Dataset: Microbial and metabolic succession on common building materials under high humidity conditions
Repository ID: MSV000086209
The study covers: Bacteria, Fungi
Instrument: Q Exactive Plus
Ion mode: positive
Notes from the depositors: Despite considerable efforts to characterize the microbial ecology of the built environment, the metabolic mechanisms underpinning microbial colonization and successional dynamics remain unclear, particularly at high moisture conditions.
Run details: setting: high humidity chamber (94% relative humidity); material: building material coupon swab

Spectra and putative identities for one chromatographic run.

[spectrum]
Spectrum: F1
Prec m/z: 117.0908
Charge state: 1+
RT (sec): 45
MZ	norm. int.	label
117.0909	0.425	C6H13O2+ precursor
100.9914	0.100
100.1123	0.321
100.0761	0.100
99.0441	0.413
98.9612	0.128
89.0793	0.619
89.0600	0.583	C4H9O2+ loss of C2H4
88.0759	0.171
75.0264	0.493
73.0651	0.377	C4H9O+ loss of C2H4O
73.0287	0.316	C3H5O2+ loss of C3H8
72.0811	0.166
72.0448	0.411
71.0689	0.139
71.0497	0.548	C4H7O+ loss of C2H6O
69.0341	0.954	C4H5O+ loss of C2H8O
59.0734	0.134
59.0498	1.000	C3H7O+ loss of C3H6O
58.0656	0.423
57.0341	0.142	C3H5O+ loss of C3H8O
56.9654	0.101
Call: Composition C6H13O2+; not identified further.

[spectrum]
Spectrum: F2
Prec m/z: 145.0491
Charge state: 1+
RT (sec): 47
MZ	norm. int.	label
145.0494	0.199	C6H9O4+ precursor
128.0192	0.080
127.0388	0.203	C6H7O3+ loss of H2O
126.9718	0.198
122.0192	0.590
110.0088	0.083
109.1011	0.082
104.0088	0.097
100.1123	0.939
100.0758	0.070
99.0443	0.593	C5H7O2+ loss of CH2O2
99.0028	0.071
97.0288	0.421	C5H5O2+ loss of CH4O2
85.9458	0.099
85.0288	1.000	C4H5O2+ loss of C2H4O2
84.9600	0.183
83.0131	0.085	C4H3O2+ loss of C2H6O2
81.0703	0.237
81.0338	0.094	C5H5O+ loss of CH2O2 + H2O
71.0496	0.237	C4H7O+ loss of C2H2O3
69.0340	0.985	C4H5O+ loss of C2H4O3
55.0184	0.087	C3H3O+ loss of C3H6O3
Call: Composition C6H9O4+; not identified further.

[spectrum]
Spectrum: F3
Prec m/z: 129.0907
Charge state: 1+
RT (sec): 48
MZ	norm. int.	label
129.0912	0.241	C7H13O2+ precursor
111.9690	0.107
111.1171	0.144
111.0805	0.530	C7H11O+ loss of H2O
111.0443	0.060
101.0600	0.141	C5H9O2+ loss of C2H4
93.0703	0.107	C7H9+ loss of 2 H2O
88.1125	0.099
88.0762	0.285
84.0892	0.047
84.0447	0.138
83.0860	0.736	C6H11+ loss of CH2O2
83.0496	0.116	C5H7O+ loss of C2H6O
78.9977	0.053
73.0653	0.195	C4H9O+ loss of C3H4O
71.0497	0.502	C4H7O+ loss of C3H6O
70.9424	0.146
69.0705	1.000	C5H9+ loss of C2H4O2
59.0499	0.216	C3H7O+ loss of C4H6O
57.0705	0.064	C4H9+ loss of C3H4O2
55.0550	0.651	C4H7+ loss of C3H6O2
55.0185	0.048	C3H3O+ loss of C4H10O
Call: Likely formula C7H12O2 ([M+H]+, ion C7H13O2+).

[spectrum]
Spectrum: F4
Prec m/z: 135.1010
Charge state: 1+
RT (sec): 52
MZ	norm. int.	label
117.0907	0.033
107.0855	0.020
107.0495	0.064
99.0443	0.012
95.0495	0.018
89.0600	0.211	C4H9O2+ loss of C2H6O
78.9977	0.013
74.0685	0.023
73.0653	1.000	C4H9O+ loss of C2H6O2
73.0289	0.016
72.9376	0.013
69.0341	0.083	C4H5O+ loss of C2H10O2
59.0497	0.051	C3H7O+ loss of C3H8O2
57.0341	0.023
55.0548	0.017
Call: Composition C6H15O3+; not identified further. Likely class: Organooxygen compounds.

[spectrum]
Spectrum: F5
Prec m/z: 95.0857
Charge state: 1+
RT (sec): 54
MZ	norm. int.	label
95.0857	1.000	C7H11+ precursor
93.0702	0.121
68.0500	0.092
67.0548	0.822	C5H7+ loss of C2H4
55.0547	0.051	C4H7+ loss of C3H4
Call: Composition C7H11+; not identified further.

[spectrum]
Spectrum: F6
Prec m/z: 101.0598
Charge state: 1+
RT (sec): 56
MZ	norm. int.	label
101.0599	0.736	C5H9O2+ precursor
88.0233	0.027
85.0290	0.202	C4H5O2+ loss of CH4
84.9601	0.034
84.0528	0.035
84.0448	0.025
83.0495	1.000	C5H7O+ loss of H2O
83.0135	0.022
79.0184	0.195
78.9973	0.025
74.0969	0.123
74.0605	0.165
73.9841	0.020
60.0450	0.043
59.0498	0.435	C3H7O+ loss of C2H2O
58.0658	0.029
57.0707	0.038
57.0340	0.037
56.9655	0.349
55.0549	0.846	C4H7+ loss of CH2O2
53.0392	0.027
Call: Likely formula C5H8O2 ([M+H]+, ion C5H9O2+).
Chance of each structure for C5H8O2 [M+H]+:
Acetylacetone, CC(=O)CC(C)=O: 35%
4-Oxopentanal, CC(=O)CCC=O: 10%
Glutaraldehyde, O=CCCCC=O: 9%
something else: 46%

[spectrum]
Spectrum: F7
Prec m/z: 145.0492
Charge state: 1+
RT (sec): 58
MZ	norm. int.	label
145.0493	0.277	C6H9O4+ precursor
128.0188	0.089
127.1112	0.089
127.0752	0.075
127.0390	0.103	C6H7O3+ loss of H2O
126.9721	0.127
122.0191	0.906
109.0284	0.074	C6H5O2+ loss of 2 H2O
104.0087	0.177
100.1122	0.966
100.0760	0.078
99.0806	0.083
99.0442	0.746	C5H7O2+ loss of CH2O2
97.0287	0.393	C5H5O2+ loss of CH4O2
85.9458	0.081
85.0288	1.000	C4H5O2+ loss of C2H4O2
84.9600	0.199
81.0703	0.375
81.0339	0.209	C5H5O+ loss of CH2O2 + H2O
71.0495	0.223	C4H7O+ loss of C2H2O3
69.0340	0.958	C4H5O+ loss of C2H4O3
57.0342	0.076	C3H5O+ loss of C3H4O3
Call: Composition C6H9O4+; not identified further.

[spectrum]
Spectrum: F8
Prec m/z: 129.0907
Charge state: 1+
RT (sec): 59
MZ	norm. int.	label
129.0910	0.209	C7H13O2+ precursor
113.9635	0.051
111.9684	0.120
111.1168	0.138
111.0805	0.476	C7H11O+ loss of H2O
111.0442	0.090
101.0597	0.109	C5H9O2+ loss of C2H4
93.0701	0.138	C7H9+ loss of 2 H2O
88.1123	0.051
88.0760	0.313
84.0808	0.084
84.0447	0.205
83.0859	0.804	C6H11+ loss of CH2O2
83.0492	0.149	C5H7O+ loss of C2H6O
78.9973	0.119
73.0653	0.216	C4H9O+ loss of C3H4O
71.0497	0.421	C4H7O+ loss of C3H6O
70.9421	0.138
69.0704	1.000	C5H9+ loss of C2H4O2
59.0497	0.181	C3H7O+ loss of C4H6O
55.0549	0.632	C4H7+ loss of C3H6O2
55.0184	0.091	C3H3O+ loss of C4H10O
Call: Likely formula C7H12O2 ([M+H]+, ion C7H13O2+).

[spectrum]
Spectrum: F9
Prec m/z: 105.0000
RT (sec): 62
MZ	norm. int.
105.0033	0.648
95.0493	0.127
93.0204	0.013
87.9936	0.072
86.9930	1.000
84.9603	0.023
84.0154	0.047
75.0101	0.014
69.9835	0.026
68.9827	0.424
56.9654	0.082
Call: Not annotated.

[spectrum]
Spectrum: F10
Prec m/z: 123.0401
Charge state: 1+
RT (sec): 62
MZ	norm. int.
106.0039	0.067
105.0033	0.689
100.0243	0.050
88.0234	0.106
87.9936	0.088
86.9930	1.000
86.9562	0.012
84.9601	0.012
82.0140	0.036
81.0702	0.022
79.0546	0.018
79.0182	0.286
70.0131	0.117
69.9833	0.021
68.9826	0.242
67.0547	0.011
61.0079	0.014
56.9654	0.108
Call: No confident match or formula.

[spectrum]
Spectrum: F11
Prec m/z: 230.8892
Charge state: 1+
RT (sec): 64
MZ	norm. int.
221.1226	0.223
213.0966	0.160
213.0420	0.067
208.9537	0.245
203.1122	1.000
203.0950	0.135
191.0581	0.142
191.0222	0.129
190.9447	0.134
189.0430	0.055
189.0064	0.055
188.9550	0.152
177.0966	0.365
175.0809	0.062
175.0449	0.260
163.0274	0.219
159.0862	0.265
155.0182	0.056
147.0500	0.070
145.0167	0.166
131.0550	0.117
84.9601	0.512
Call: Unassigned.

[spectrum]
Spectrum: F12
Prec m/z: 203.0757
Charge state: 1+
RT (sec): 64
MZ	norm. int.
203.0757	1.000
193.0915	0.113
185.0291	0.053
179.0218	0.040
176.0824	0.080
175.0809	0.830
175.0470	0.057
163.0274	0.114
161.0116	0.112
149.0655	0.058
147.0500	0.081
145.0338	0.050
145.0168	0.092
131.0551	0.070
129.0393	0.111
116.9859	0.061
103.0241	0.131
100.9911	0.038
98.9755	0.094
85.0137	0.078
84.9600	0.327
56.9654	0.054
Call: Unassigned.

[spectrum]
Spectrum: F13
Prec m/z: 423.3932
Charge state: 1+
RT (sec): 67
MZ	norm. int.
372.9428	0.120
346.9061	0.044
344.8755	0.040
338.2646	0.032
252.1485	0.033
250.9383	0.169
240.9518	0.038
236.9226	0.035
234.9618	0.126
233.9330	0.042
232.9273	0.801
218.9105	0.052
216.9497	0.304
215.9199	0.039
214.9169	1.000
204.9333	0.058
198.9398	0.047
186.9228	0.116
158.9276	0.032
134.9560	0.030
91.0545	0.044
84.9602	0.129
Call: Unknown.

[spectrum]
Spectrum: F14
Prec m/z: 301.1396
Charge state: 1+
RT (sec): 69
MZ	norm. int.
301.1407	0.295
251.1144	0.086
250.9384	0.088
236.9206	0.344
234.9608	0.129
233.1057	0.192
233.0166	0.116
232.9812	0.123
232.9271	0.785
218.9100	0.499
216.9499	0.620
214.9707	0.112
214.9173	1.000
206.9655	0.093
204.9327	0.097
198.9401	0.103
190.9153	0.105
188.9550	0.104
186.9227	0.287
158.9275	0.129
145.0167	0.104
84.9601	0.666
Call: No confident match or formula.

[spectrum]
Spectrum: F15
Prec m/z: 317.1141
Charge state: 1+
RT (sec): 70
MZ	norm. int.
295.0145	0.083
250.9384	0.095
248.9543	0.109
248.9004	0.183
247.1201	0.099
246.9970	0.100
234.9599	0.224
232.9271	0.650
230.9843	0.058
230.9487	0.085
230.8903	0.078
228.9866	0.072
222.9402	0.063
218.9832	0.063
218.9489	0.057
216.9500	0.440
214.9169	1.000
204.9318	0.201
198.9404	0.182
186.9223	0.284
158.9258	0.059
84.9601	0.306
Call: Unknown.

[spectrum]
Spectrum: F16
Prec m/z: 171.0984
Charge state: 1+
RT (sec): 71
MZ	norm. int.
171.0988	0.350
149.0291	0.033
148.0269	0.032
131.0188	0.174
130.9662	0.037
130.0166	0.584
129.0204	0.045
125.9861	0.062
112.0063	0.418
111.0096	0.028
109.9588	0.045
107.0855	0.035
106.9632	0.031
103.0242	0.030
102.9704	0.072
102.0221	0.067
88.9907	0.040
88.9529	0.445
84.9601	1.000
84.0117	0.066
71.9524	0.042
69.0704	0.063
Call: Not annotated.

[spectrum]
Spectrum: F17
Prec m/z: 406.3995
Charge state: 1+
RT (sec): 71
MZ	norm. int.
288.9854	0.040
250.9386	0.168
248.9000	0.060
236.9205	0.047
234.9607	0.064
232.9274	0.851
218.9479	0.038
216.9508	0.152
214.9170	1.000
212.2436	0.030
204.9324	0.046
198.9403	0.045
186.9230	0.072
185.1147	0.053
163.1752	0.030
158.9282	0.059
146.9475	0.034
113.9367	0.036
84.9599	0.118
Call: Unknown.

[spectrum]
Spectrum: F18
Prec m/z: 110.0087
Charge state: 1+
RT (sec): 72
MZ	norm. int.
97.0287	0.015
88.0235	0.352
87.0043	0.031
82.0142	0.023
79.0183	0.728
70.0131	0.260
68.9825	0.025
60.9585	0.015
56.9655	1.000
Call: Unknown.

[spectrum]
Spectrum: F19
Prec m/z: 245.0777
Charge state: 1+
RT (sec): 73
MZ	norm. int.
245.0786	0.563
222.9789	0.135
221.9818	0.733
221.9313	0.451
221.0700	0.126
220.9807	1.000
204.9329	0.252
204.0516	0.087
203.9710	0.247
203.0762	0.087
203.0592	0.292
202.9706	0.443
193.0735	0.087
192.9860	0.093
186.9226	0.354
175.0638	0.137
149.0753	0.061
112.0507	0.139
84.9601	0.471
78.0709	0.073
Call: Unknown.

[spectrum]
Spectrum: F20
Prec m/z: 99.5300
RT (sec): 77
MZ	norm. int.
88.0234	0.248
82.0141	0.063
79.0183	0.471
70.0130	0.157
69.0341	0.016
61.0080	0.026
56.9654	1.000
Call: Unknown.

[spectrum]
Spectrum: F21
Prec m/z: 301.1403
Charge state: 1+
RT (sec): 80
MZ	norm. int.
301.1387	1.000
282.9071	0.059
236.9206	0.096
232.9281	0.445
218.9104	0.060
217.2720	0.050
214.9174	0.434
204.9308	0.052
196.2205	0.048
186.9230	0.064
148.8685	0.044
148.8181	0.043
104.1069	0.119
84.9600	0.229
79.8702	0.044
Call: Not annotated.

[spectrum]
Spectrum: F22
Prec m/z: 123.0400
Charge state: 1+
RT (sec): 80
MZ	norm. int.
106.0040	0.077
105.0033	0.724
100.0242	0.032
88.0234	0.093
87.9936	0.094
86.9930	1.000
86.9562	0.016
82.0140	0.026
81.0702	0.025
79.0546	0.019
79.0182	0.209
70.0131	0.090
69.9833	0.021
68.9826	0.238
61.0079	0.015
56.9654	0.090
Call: No annotation.

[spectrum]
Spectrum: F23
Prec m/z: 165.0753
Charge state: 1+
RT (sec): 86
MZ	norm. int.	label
165.0757	0.251	C6H13O5+ precursor
149.0265	0.032
147.0646	0.213	C6H11O4+ loss of H2O
129.0542	0.174	C6H9O3+ loss of 2 H2O
118.9423	0.048
111.0442	0.201	C6H7O2+ loss of 3 H2O
103.0393	0.058	C4H7O3+ loss of C2H6O2
99.0443	0.186	C5H7O2+ loss of CH6O3
90.9481	0.074
87.0445	0.060	C4H7O2+ loss of C2H6O3
85.0288	0.338	C4H5O2+ loss of C2H8O3
84.9601	0.061
83.0495	0.306	C5H7O+ loss of CH6O4
81.0340	0.105	C5H5O+ loss of CH8O4
74.0241	0.060
73.0653	0.133	C4H9O+ loss of C2H4O4
73.0290	0.053	C3H5O2+ loss of C3H8O3
71.0495	0.077	C4H7O+ loss of C2H6O4
69.0341	1.000	C4H5O+ loss of C2H8O4
61.0291	0.112	C2H5O2+
59.0497	0.059	C3H7O+
57.0342	0.125	C3H5O+
Call: Composition C6H13O5+; not identified further. Likely class: Organooxygen compounds.

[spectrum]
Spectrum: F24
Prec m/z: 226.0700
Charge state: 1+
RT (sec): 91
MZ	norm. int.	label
226.0702	0.743	C10H12NO5+ precursor
189.9163	0.020
151.0284	0.097
150.0264	0.033
149.1325	0.034
141.0912	0.046
125.0426	0.038
124.0391	1.000	C6H6NO2+
121.1013	0.023
106.8573	0.020
105.0337	0.025
103.0390	0.743	C4H7O3+
102.0551	0.528	C4H8NO2+
95.0857	0.036
85.0287	0.174	C4H5O2+
84.0811	0.300
81.0704	0.025
74.0605	0.047	C3H8NO+
74.0243	0.020
57.0342	0.027
56.0501	0.087	C3H6N+
55.0549	0.022
Call: Composition C10H12NO5+; not identified further.
Chance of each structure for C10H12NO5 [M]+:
O=C(O)CC(O)C[n+]1cccc(C(=O)O)c1 (in silico): 9%
O=C(O)c1ccc[n+](CCC(O)C(=O)O)c1 (in silico): 7%
something else: 84%

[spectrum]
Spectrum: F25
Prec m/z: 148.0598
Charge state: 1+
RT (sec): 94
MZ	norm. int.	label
148.0602	0.051	C5H10NO4+ precursor
130.0496	0.250	C5H8NO3+ loss of H2O
121.0287	0.025
102.0550	0.228	C4H8NO2+ loss of CH2O2
85.0479	0.025
85.0287	0.015	C4H5O2+ loss of CH5NO2
84.0448	1.000	C4H6NO+ loss of CH2O2 + H2O
73.0653	0.021
Call: Putatively glutamic acid (C5H9NO4, [M+H]+): NC(CCC(=O)O)C(=O)O. Class: Carboxylic acids and derivatives.
